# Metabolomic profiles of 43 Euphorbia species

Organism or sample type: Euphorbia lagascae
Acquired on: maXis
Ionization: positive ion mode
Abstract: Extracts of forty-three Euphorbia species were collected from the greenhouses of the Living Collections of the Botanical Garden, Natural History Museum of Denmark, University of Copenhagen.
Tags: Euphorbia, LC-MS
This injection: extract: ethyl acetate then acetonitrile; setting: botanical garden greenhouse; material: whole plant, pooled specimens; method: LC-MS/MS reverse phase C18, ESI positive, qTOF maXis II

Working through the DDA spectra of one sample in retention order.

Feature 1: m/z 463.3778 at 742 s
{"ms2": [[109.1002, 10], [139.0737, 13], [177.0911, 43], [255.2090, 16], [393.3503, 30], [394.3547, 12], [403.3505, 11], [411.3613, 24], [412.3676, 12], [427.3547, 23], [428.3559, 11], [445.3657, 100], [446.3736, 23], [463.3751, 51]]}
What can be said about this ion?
Composition C29H51O4+; not identified further.
Candidates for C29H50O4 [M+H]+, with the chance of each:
Alpha-Tocospiro A, CC(=O)C1(O)C(C)=C(C)C(=O)C12CCC(C)(CCCC(C)CCCC(C)CCCC(C)C)O2 0.07
CC(C)C(C)C(C)CC(C)(O)C1=CCC2C3CC(O)C4(O)CC(O)CCC4(C)C3CCC12C 0.03
none of these 0.90

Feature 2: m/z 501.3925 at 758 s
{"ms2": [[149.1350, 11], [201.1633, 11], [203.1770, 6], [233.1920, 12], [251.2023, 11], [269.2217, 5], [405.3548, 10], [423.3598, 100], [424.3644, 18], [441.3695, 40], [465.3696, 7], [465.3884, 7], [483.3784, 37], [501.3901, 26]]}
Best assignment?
Composition C32H53O4+; not identified further. Class: Prenol lipids.

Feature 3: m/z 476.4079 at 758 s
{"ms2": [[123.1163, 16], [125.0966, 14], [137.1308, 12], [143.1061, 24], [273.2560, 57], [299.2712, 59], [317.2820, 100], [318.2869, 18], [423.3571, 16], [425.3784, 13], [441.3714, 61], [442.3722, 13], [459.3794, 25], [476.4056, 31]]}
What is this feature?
Composition C30H54NO3+; not identified further.

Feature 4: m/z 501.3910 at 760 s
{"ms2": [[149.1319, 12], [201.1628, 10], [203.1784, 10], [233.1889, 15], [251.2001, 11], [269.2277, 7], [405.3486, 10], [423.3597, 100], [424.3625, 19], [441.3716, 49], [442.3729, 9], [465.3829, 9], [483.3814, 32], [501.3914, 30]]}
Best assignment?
Ion formula probably C32H53O4+.

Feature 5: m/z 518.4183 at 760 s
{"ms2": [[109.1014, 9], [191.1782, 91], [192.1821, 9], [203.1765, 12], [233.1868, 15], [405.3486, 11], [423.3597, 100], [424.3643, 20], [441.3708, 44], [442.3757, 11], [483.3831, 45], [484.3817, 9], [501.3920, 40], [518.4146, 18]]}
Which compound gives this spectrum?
C32H56NO4+; most likely C32H52O4 as [M+NH4]+. No structure assigned.

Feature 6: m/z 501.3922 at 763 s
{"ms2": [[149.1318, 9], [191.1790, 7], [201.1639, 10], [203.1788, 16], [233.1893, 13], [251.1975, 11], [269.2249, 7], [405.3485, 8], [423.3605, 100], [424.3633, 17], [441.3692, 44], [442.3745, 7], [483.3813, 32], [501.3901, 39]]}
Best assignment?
Composition C32H53O4+; not identified further. Class: Prenol lipids.

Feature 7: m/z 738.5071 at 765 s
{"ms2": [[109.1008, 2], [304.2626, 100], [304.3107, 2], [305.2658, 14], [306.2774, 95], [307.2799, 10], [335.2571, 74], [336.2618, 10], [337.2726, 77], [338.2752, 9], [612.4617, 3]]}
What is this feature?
C41H73NO8P+; most likely C41H72NO8P as [M+H]+. No structure assigned. Class: Glycerophospholipids.
Candidates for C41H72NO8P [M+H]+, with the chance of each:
CCC=CCC=CCC=CCCCCCCCC(=O)OCC(O)COP(=O)(O)OCCNC(=O)CCCCCCCC=CCC=CCCCCC 0.30
none of these 0.70

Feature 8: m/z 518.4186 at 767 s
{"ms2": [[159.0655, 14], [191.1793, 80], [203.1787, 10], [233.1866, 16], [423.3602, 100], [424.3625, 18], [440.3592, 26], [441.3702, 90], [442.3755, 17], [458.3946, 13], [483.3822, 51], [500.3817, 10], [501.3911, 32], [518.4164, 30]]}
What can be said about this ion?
C32H56NO4+; most likely C32H52O4 as [M+NH4]+. No structure assigned.

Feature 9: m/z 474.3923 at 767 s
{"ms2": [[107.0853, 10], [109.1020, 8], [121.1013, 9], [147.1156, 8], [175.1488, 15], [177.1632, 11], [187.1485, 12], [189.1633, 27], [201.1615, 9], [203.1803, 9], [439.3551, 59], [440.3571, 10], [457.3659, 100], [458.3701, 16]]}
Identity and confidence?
C30H52NO3+; most likely C30H48O3 as [M+NH4]+. No structure assigned.

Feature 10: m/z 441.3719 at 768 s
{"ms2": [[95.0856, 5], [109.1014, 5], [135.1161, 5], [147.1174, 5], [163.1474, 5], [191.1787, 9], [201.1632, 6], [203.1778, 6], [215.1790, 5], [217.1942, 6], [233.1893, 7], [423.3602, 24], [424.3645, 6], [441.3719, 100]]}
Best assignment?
Composition C30H49O2+; not identified further.

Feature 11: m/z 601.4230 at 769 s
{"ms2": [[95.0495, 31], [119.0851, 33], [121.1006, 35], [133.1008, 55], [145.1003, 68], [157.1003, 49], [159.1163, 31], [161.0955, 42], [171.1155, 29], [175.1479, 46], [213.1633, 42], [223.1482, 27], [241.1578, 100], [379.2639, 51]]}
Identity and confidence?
Composition C40H57O4+; not identified further. Class: Prenol lipids.

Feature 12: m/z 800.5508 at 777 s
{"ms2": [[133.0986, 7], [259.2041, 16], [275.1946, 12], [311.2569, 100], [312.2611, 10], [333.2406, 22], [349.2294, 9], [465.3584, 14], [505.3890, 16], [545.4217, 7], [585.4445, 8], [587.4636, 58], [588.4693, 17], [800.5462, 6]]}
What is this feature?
Unknown.

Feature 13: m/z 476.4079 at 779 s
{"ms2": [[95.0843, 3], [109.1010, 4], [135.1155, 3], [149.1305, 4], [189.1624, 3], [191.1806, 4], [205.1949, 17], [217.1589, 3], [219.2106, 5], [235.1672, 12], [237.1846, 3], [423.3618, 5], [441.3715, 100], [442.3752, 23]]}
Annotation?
C30H54NO3+; most likely C30H50O3 as [M+NH4]+. No structure assigned.

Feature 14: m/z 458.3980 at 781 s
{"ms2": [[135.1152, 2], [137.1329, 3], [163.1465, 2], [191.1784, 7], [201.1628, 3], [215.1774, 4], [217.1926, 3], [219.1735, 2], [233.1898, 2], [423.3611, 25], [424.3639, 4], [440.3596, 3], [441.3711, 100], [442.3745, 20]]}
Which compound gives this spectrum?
C30H52NO2+; most likely C30H48O2 as [M+NH4]+. No structure assigned.

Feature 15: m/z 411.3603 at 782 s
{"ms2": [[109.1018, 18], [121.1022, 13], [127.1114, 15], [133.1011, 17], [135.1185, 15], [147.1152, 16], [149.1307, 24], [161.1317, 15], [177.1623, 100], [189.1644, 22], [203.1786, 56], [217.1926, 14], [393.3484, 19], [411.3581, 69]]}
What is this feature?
Composition C29H47O+; not identified further.

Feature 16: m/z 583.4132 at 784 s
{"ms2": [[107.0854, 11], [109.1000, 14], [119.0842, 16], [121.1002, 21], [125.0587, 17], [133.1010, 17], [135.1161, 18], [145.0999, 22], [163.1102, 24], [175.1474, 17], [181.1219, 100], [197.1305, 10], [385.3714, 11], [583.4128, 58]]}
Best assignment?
Composition C40H55O3+; not identified further.

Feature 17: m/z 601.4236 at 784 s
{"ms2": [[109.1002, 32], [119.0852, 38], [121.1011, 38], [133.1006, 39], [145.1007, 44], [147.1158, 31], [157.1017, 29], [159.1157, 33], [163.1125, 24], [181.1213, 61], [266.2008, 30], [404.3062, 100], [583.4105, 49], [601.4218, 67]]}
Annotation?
Composition C40H57O4+; not identified further. Class: Prenol lipids.

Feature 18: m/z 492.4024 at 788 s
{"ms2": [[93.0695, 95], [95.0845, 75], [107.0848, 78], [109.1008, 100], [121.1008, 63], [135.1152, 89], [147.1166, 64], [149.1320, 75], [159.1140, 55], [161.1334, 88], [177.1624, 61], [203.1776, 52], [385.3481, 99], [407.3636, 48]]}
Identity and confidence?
Composition C30H54NO4+; not identified further.

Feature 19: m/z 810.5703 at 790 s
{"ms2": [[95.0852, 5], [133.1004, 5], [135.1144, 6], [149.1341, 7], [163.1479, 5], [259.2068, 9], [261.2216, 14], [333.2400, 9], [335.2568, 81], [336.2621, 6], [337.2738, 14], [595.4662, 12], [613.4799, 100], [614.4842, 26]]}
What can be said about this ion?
No confident match or formula.

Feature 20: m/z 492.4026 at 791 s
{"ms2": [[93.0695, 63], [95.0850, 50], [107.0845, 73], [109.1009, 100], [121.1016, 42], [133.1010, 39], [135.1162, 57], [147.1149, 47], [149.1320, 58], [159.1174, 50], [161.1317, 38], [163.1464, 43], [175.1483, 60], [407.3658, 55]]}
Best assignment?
C30H54NO4+; most likely C30H50O4 as [M+NH4]+. No structure assigned.

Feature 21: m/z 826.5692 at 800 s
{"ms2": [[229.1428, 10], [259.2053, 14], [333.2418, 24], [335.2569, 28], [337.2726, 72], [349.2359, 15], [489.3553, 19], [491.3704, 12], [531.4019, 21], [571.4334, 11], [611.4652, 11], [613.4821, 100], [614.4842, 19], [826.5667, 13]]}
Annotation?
Not annotated.

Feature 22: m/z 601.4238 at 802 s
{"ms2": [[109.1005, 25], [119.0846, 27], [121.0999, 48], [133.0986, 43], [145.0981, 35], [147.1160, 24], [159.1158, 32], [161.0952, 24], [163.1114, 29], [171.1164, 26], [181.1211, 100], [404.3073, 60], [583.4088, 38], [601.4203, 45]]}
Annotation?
Composition C40H57O4+; not identified further. Class: Prenol lipids.

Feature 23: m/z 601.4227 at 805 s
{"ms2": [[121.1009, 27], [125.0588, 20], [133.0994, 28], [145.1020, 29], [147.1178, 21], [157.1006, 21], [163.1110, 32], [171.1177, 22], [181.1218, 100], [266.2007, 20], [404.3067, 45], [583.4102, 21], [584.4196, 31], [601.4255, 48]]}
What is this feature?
Composition C40H57O4+; not identified further.

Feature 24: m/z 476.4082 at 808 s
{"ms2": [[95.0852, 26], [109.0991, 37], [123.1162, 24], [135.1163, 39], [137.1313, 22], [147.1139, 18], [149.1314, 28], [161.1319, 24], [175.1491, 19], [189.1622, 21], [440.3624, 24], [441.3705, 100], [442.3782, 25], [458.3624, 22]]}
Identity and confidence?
Composition C30H54NO3+; not identified further.
Candidates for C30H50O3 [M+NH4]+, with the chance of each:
C=C1C(=CC=C2CCCC3(C)C2CCC3C(C)CCCCC(O)(CC)CC)CC(O)CC1O 0.20
CC1(C)CCC2(C=O)CCC3(C)C(C(O)CC4C5(C)CCC(O)C(C)(C)C5CCC43C)C2C1 0.04
none of these 0.76

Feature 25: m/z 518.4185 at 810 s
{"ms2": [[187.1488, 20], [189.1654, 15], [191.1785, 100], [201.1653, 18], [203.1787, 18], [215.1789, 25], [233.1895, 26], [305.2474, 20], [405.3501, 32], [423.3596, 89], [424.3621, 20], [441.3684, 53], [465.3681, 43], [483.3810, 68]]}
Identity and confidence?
Composition C32H56NO4+; not identified further.

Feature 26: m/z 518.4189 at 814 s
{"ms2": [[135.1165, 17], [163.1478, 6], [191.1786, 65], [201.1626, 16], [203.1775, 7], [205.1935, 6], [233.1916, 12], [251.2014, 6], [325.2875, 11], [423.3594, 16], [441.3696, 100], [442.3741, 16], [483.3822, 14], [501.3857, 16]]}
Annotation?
C32H56NO4+; most likely C32H52O4 as [M+NH4]+. No structure assigned.

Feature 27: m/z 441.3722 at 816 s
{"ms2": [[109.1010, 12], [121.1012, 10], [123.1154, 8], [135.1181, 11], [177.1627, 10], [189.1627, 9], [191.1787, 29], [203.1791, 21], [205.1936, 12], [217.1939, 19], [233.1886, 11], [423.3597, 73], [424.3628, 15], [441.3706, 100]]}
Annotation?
Composition C30H49O2+; not identified further.

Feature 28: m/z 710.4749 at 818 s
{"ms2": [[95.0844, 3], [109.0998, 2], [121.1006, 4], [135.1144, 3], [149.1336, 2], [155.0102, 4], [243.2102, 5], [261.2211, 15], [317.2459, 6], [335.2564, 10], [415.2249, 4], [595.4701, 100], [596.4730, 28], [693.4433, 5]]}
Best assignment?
Composition C39H69NO8P+; not identified further. Class: Glycerophospholipids.

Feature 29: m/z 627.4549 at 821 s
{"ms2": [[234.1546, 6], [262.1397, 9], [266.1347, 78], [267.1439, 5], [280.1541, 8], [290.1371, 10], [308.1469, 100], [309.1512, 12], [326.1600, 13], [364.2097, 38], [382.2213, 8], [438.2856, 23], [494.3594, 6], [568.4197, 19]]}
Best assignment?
No confident match or formula.

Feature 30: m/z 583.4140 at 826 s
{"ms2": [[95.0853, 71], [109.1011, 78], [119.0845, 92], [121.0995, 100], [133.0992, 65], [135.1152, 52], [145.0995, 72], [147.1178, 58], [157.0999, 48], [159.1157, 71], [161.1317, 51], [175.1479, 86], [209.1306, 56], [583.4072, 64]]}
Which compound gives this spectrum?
Composition C40H55O3+; not identified further. Class: Prenol lipids.
